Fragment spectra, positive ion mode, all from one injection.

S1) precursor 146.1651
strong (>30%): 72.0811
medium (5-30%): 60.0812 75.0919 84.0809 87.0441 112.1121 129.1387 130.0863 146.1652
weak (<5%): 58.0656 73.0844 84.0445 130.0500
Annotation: spermidine, C7H19N3, [M+H]+, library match (level 2). SMILES NCCCCNCCCN. Eluted at 14 s.
Peak formulas, by exact mass: 146.1652 C7H20N3+ precursor | 129.1387 C7H17N2+ (NH3 lost) | 75.0919 C3H11N2+ (C4H9N lost) | 72.0811 C4H10N+ (C3H10N2 lost) | 58.0656 C3H8N+ (C4H12N2 lost)

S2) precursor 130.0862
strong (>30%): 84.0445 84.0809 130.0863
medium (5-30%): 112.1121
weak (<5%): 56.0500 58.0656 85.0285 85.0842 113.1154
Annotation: Composition C6H12NO2+; not identified further. Class: Carboxylic acids and derivatives. May be an in-source fragment. Eluted at 14 s.
Peak formulas, by exact mass: 130.0863 C6H12NO2+ precursor | 84.0809 C5H10N+ (CH2O2 lost) | 84.0445 C4H6NO+ (C2H6O lost)

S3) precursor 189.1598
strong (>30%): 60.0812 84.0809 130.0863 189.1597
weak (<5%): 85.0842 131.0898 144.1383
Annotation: Putatively Nepsilon,nepsilon,nepsilon-trimethyllysine (C9H20N2O2, [M+H]+): C[N+](C)(C)CCCCC(N)C(=O)[O-]. Eluted at 16 s.
Peak formulas, by exact mass: 189.1597 C9H21N2O2+ precursor | 144.1383 C8H18NO+ (CH3NO lost) | 130.0863 C6H12NO2+ (C3H9N lost) | 84.0809 C5H10N+ (C4H11NO2 lost) | 60.0812 C3H10N+ protonated trimethylamine

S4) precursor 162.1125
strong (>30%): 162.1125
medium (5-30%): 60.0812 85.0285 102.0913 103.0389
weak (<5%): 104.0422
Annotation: Composition C7H16NO3+; not identified further. Eluted at 16 s.
Peak formulas, by exact mass: 162.1125 C7H16NO3+ precursor | 103.0389 C4H7O3+ (C3H9N lost) | 102.0913 C5H12NO+ (C2H4O2 lost) | 85.0285 C4H5O2+ (C3H11NO lost) | 60.0812 C3H10N+ (C4H6O3 lost)

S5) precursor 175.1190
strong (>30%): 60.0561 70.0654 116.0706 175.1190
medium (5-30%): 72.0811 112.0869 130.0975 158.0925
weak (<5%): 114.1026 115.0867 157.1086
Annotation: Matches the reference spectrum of Arginine. Formula C6H14N4O2, ion [M+H]+, structure N=C(N)NCCCC(N)C(=O)O. Eluted at 16 s.
Peak formulas, by exact mass: 175.1190 C6H15N4O2+ precursor | 158.0925 C6H12N3O2+ (NH3 lost) | 157.1086 C6H13N4O+ (H2O lost) | 130.0975 C5H12N3O+ (CH3NO lost) | 116.0706 C5H10NO2+ (CH5N3 lost) | 115.0867 C5H11N2O+ (CH4N2O lost) | 114.1026 C5H12N3+ (CH3NO2 lost) | 112.0869 C5H10N3+ (CH5NO2 lost) | 72.0811 C4H10N+ (C2H5N3O2 lost) | 70.0654 C4H8N+ (C2H7N3O2 lost)

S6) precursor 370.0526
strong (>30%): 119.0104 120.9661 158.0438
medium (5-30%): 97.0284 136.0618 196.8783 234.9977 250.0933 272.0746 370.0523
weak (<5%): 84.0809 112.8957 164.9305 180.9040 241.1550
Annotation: Putatively adenosine 5'-monophosphate (C10H14N5O7P, [M+Na]+): Nc1ncnc2c1ncn2C1OC(COP(=O)(O)O)C(O)C1O. Eluted at 16 s.
Peak formulas, by exact mass: 370.0523 C10H14N5NaO7P+ precursor | 234.9977 C5H9NaO7P+ (C5H5N5 lost) | 158.0438 C5H5N5Na+ | 136.0618 C5H6N5+ protonated adenine | 119.0104 C5H4NaO2+ | 97.0284 C5H5O2+

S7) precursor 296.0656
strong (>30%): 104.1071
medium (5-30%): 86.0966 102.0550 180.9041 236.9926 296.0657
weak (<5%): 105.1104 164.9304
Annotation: [M+K]+ of C8H20NO6P: Glycero-3-phosphocholine, C[N+](C)(C)CCOP(=O)([O-])OCC(O)CO. Eluted at 17 s.
Candidates for C8H20NO6P [M+K]+, with the chance of each: Glycero-3-phosphocholine, C[N+](C)(C)CCOP(=O)([O-])OCC(O)CO: 0.90 | none of these: 0.10
Peak formulas, by exact mass: 296.0657 C8H20KNO6P+ precursor | 236.9926 C5H11KO6P+ (C3H9N lost) | 104.1071 C5H14NO+ choline | 102.0550 C4H8NO2+ (C4H12KO4P lost) | 86.0966 C5H12N+

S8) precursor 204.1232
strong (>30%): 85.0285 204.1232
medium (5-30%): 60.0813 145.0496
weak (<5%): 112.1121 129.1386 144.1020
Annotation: Composition C9H18NO4+; not identified further. Class: Carboxylic acids and derivatives. Eluted at 17 s.
Peak formulas, by exact mass: 204.1232 C9H18NO4+ precursor | 145.0496 C6H9O4+ (C3H9N lost) | 112.1121 C7H14N+ (C2H4O4 lost) | 85.0285 C4H5O2+ (C5H13NO2 lost) | 60.0813 C3H10N+ (C6H8O4 lost)

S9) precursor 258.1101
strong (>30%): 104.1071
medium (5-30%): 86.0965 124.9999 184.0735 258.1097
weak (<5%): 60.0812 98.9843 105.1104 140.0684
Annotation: [M]+ of Glycero-3-phosphocholine (C8H21NO6P); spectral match. C[N+](C)(C)CCOP(=O)(O)OCC(O)CO. Eluted at 18 s.
Peak formulas, by exact mass: 258.1097 C8H21NO6P+ precursor | 184.0735 C5H15NO4P+ (C3H6O2 lost) | 124.9999 C2H6O4P+ (C6H15NO2 lost) | 104.1071 C5H14NO+ (C3H7O5P lost) | 86.0965 C5H12N+ (C3H9O6P lost) | 60.0812 C3H10N+ (C5H11O6P lost)

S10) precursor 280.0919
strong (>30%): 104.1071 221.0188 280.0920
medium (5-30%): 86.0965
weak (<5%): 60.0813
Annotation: [M+Na]+ of C8H20NO6P: Glycero-3-phosphocholine, C[N+](C)(C)CCOP(=O)([O-])OCC(O)CO. Eluted at 18 s.
Candidates for C8H20NO6P [M+Na]+, with the chance of each: Glycero-3-phosphocholine, C[N+](C)(C)CCOP(=O)([O-])OCC(O)CO: 0.98 | none of these: 0.02
Peak formulas, by exact mass: 280.0920 C8H20NNaO6P+ precursor | 221.0188 C5H11NaO6P+ (C3H9N lost) | 104.1071 C5H14NO+ choline | 86.0965 C5H12N+ (C3H8NaO6P lost)

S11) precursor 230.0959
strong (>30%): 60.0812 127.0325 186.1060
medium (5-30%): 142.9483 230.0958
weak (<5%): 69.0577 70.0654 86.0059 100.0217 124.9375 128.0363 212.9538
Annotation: Ergothioneine, C9H15N3O2S, [M+H]+, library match (level 2). SMILES C[N+](C)(C)C(Cc1c[nH]c(=S)[nH]1)C(=O)[O-]. Eluted at 18 s.
Peak formulas, by exact mass: 230.0958 C9H16N3O2S+ precursor | 186.1060 C8H16N3S+ (CO2 lost) | 127.0325 C5H7N2S+ (C4H9NO2 lost) | 100.0217 C4H6NS+ (C5H10N2O2 lost) | 86.0059 C3H4NS+ (C6H12N2O2 lost) | 60.0812 C3H10N+ protonated trimethylamine

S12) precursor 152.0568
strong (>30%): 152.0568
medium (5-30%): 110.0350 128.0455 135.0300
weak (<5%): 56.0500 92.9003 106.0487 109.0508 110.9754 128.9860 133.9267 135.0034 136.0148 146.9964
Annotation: Composition C5H6N5O+; not identified further. Eluted at 20 s.
Peak formulas, by exact mass: 152.0568 C5H6N5O+ precursor | 135.0300 C5H3N4O+ (NH3 lost) | 110.0350 C4H4N3O+ (CH2N2 lost) | 109.0508 C4H5N4+ (HNCO lost) | 56.0500 C3H6N+ (C2N4O lost)

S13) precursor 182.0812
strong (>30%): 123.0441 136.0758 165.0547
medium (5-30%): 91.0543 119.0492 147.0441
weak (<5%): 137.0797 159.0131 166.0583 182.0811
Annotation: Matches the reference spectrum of Tyrosine. Formula C9H11NO3, ion [M+H]+, structure NC(Cc1ccc(O)cc1)C(=O)O. Eluted at 21 s.
Peak formulas, by exact mass: 182.0811 C9H12NO3+ precursor | 165.0547 C9H9O3+ (NH3 lost) | 147.0441 C9H7O2+ (H2O + NH3 lost) | 136.0758 C8H10NO+ (CH2O2 lost) | 123.0441 C7H7O2+ (C2H5NO lost) | 119.0492 C8H7O+ (CH5NO2 lost) | 91.0543 C7H7+ (C2H5NO3 lost)

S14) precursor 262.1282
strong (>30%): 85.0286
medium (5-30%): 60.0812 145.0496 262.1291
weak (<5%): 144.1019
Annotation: Fragments are those of a acylcarnitine. Mass fits CAR 4:1;O2, C11H19NO6, as [M+H]+. Eluted at 22 s.
Peak formulas, by exact mass: 262.1291 C11H20NO6+ precursor | 145.0496 C6H9O4+ (C5H11NO2 lost) | 144.1019 C7H14NO2+ (C4H6O4 lost) | 85.0286 C4H5O2+ (C7H15NO4 lost) | 60.0812 C3H10N+

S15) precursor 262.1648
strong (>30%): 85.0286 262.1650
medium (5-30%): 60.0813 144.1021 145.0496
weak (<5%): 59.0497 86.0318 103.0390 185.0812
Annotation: [M+H]+ of CAR 5:0;O, C12H23NO5 (rule-based lipid annotation). Eluted at 23 s.
Peak formulas, by exact mass: 262.1650 C12H24NO5+ precursor | 185.0812 C9H13O4+ (C3H11NO lost) | 145.0496 C6H9O4+ (C6H15NO lost) | 144.1021 C7H14NO2+ (C5H10O3 lost) | 85.0286 C4H5O2+ (C8H19NO3 lost) | 60.0813 C3H10N+

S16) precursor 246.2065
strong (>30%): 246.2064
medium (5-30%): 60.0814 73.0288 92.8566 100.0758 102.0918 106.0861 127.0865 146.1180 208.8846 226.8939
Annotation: Composition C13H28NO3+; not identified further. Eluted at 25 s.
Peak formulas, by exact mass: 246.2064 C13H28NO3+ precursor | 146.1180 C7H16NO2+ (C6H12O lost) | 106.0861 C4H12NO2+ (C9H16O lost) | 102.0918 C5H12NO+ (C8H16O2 lost) | 100.0758 C5H10NO+ (C8H18O2 lost) | 73.0288 C3H5O2+ (C10H23NO lost) | 60.0814 C3H10N+ (C10H18O3 lost)

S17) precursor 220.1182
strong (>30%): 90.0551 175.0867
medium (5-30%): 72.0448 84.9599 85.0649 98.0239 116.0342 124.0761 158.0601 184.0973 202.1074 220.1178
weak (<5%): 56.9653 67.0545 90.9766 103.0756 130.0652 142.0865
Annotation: [M+H]+ of C9H17NO5: pantothenic acid, CC(C)(CO)C(O)C(=O)NCCC(=O)O. Eluted at 32 s.
Candidates for C9H17NO5 [M+H]+, with the chance of each: pantothenic acid, CC(C)(CO)C(O)C(=O)NCCC(=O)O: 0.92 | none of these: 0.08
Peak formulas, by exact mass: 220.1178 C9H18NO5+ precursor | 202.1074 C9H16NO4+ (H2O lost) | 184.0973 C9H14NO3+ (2 H2O lost) | 142.0865 C7H12NO2+ (C2H6O3 lost) | 130.0652 C9H8N+ (H10O5 lost) | 124.0761 C7H10NO+ (C2H8O4 lost) | 116.0342 C4H6NO3+ (C5H12O2 lost) | 103.0756 C5H11O2+ (C4H7NO3 lost) | 98.0239 C4H4NO2+ (C5H14O3 lost) | 90.0551 C3H8NO2+ (C6H10O3 lost) | 85.0649 C5H9O+ (C4H9NO4 lost) | 72.0448 C3H6NO+ (C6H12O4 lost)

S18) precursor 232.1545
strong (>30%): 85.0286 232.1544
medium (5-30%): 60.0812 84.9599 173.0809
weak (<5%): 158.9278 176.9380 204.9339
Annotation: Lipid CAR 4:0 (C11H22NO4, [M]+), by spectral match. Eluted at 36 s.
Peak formulas, by exact mass: 232.1544 C11H22NO4+ precursor | 173.0809 C8H13O4+ (C3H9N lost) | 85.0286 C4H5O2+ (C7H17NO2 lost) | 60.0812 C3H10N+ (C8H12O4 lost)

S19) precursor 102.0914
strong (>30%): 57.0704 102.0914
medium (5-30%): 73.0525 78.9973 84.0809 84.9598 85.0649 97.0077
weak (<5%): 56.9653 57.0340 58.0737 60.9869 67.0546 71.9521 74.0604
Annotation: Composition C5H12NO+; not identified further. Eluted at 41 s.
Peak formulas, by exact mass: 102.0914 C5H12NO+ precursor | 85.0649 C5H9O+ (NH3 lost) | 84.0809 C5H10N+ (H2O lost) | 67.0546 C5H7+ (H2O + NH3 lost) | 57.0704 C4H9+ (CH3NO lost) | 57.0340 C3H5O+ (C2H7N lost)

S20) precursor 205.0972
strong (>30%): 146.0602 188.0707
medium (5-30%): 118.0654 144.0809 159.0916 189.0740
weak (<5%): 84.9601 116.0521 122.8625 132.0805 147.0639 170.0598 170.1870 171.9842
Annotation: [M+H]+ of Tryptophan (C11H12N2O2); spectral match. NC(Cc1c[nH]c2ccccc12)C(=O)O The spectrum does not separate it from O=C(O)CNCc1c[nH]c2ccccc12. Eluted at 50 s.
Peak formulas, by exact mass: 188.0707 C11H10NO2+ (NH3 lost) | 170.0598 C11H8NO+ (H2O + NH3 lost) | 159.0916 C10H11N2+ (CH2O2 lost) | 146.0602 C9H8NO+ (C2H5NO lost) | 144.0809 C10H10N+ (CH3NO2 lost) | 132.0805 C9H10N+ (C2H3NO2 lost) | 118.0654 C8H8N+ (C3H5NO2 lost)

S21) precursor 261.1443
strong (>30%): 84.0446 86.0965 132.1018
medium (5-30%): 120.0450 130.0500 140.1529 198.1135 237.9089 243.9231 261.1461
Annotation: Putatively gamma-Glutamylleucine (C11H20N2O5, [M+H]+): CC(C)CC(N=C(O)CCC(N)C(=O)O)C(=O)O Regioisomers cannot be ruled out by MS2. Eluted at 59 s.
Peak formulas, by exact mass: 261.1461 C11H21N2O5+ precursor | 198.1135 C10H16NO3+ (CH5NO2 lost) | 132.1018 C6H14NO2+ (C5H7NO3 lost) | 130.0500 C5H8NO3+ (C6H13NO2 lost) | 86.0965 C5H12N+ (C6H9NO5 lost) | 84.0446 C4H6NO+ (C7H15NO4 lost)

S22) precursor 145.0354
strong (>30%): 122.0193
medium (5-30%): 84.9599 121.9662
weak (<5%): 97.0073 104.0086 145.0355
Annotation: No annotation. Eluted at 66 s.

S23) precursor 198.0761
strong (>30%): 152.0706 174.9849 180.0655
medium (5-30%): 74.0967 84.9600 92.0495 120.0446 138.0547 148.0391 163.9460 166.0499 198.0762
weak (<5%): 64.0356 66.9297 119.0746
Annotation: Likely formula C9H11NO4 ([M+H]+, ion C9H12NO4+). Eluted at 108 s.
Peak formulas, by exact mass: 198.0762 C9H12NO4+ precursor | 180.0655 C9H10NO3+ (H2O lost) | 166.0499 C8H8NO3+ (CH4O lost) | 152.0706 C8H10NO2+ (CH2O2 lost) | 148.0391 C8H6NO2+ (CH6O2 lost) | 138.0547 C7H8NO2+ (C2H4O2 lost) | 120.0446 C7H6NO+ (C2H6O3 lost) | 92.0495 C6H6N+ (C3H6O4 lost)

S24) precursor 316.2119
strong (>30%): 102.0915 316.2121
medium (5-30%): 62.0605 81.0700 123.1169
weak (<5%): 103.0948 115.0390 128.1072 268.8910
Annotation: Likely formula C16H29NO5 ([M+H]+, ion C16H30NO5+). Eluted at 120 s.
Candidates for C16H29NO5 [M+H]+, with the chance of each: COC(=O)CCC(=O)OCCN1C(C)(C)CC(O)CC1(C)C: 0.11 | CC1(C)CC(OC(=O)CCCC(=O)O)CC(C)(C)N1CCO (in silico): 0.03 | COC(=O)CCC(=O)OC1CC(C)(C)N(CCO)C(C)(C)C1 (in silico): 0.03 | none of these: 0.83
Peak formulas, by exact mass: 316.2121 C16H30NO5+ precursor | 128.1072 C7H14NO+ (C9H16O4 lost) | 123.1169 C9H15+ (C7H15NO5 lost) | 102.0915 C5H12NO+ | 81.0700 C6H9+ | 62.0605 C2H8NO+

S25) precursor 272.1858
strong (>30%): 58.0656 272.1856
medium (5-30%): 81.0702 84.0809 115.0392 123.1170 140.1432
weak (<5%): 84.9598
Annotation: Likely formula C14H25NO4 ([M+H]+, ion C14H26NO4+). Class: Fatty Acyls. Eluted at 131 s.
Candidates for C14H25NO4 [M+H]+, with the chance of each: COC(=O)CCC(=O)OC1CC(C)(C)NC(C)(C)C1: 0.25 | CC1(C)CC(OC(=O)CCCC(=O)O)CC(C)(C)N1: 0.23 | CC(CC(=O)OC1CC(C)(C)NC(C)(C)C1)C(=O)O: 0.04 | none of these: 0.48
Peak formulas, by exact mass: 272.1856 C14H26NO4+ precursor | 140.1432 C9H18N+ (C5H8O4 lost) | 123.1170 C9H15+ (C5H11NO4 lost) | 115.0392 C5H7O3+ (C9H19NO lost) | 84.0809 C5H10N+ (C9H16O4 lost) | 81.0702 C6H9+ (C8H17NO4 lost) | 58.0656 C3H8N+

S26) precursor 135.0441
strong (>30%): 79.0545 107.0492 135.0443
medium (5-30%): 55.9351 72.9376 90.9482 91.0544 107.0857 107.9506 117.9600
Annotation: Composition C8H7O2+; not identified further. Eluted at 145 s.
Candidates for C8H8O3 [M+H-H2O]+, with the chance of each: Mandelic acid, O=C(O)C(O)c1ccccc1: 0.37 | none of these: 0.63
Peak formulas, by exact mass: 135.0443 C8H7O2+ precursor | 107.0492 C7H7O+ (CO lost) | 91.0544 C7H7+ (CO2 lost) | 79.0545 C6H7+ (C2O2 lost)

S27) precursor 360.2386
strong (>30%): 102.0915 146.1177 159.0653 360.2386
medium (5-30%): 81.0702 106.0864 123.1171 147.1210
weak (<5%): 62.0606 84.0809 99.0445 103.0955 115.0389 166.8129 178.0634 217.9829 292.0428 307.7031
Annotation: Likely formula C18H33NO6 ([M+H]+, ion C18H34NO6+). Eluted at 146 s.
Candidates for C18H33NO6 [M+H]+, with the chance of each: COC(=O)CCC(=O)OC1CC(C)(C)N(OCC(C)(C)O)C(C)(C)C1: 0.04 | CC(C)(O)CON1C(C)(C)CC(OC(=O)CCCC(=O)O)CC1(C)C: 0.03 | CC1(C)CC(O)CC(C)(C)N1CCOCCOC(=O)CCCC(=O)O (in silico): 0.03 | none of these: 0.90
Peak formulas, by exact mass: 360.2386 C18H34NO6+ precursor | 159.0653 C7H11O4+ | 146.1177 C7H16NO2+ | 123.1171 C9H15+ | 115.0389 C5H7O3+ | 106.0864 C4H12NO2+ | 102.0915 C5H12NO+ | 99.0445 C5H7O2+ | 84.0809 C5H10N+ | 81.0702 C6H9+ | 62.0606 C2H8NO+

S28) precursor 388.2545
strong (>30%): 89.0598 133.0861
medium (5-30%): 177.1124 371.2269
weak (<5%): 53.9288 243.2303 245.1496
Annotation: [M+NH4]+ of C16H34O9: Octaethylene glycol, OCCOCCOCCOCCOCCOCCOCCOCCO. Eluted at 147 s.
Candidates for C16H34O9 [M+NH4]+, with the chance of each: Octaethylene glycol, OCCOCCOCCOCCOCCOCCOCCOCCO: 0.91 | none of these: 0.09
Peak formulas, by exact mass: 371.2269 C16H35O9+ (NH3 lost) | 177.1124 C8H17O4+ | 133.0861 C6H13O3+ | 89.0598 C4H9O2+

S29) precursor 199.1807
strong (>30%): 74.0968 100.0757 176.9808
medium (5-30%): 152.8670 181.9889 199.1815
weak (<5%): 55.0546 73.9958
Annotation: Likely formula C11H22N2O ([M+H]+, ion C11H23N2O+). Eluted at 151 s.
Candidates for C11H22N2O [M+H]+, with the chance of each: 3-cyclohexyl-1,1-diethylurea, CCN(CC)C(=O)NC1CCCCC1: 0.21 | none of these: 0.79
Peak formulas, by exact mass: 199.1815 C11H23N2O+ precursor | 100.0757 C5H10NO+ (C6H13N lost) | 74.0968 C4H12N+ (C7H11NO lost) | 55.0546 C4H7+ (C7H16N2O lost)

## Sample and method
Organism: Mus musculus
MS platform: Q Exactive
Preparation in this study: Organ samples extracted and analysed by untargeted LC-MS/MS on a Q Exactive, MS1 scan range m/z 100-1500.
This injection: sex: female
Project: ABX 3D Mouse Plates 22-28
Accession: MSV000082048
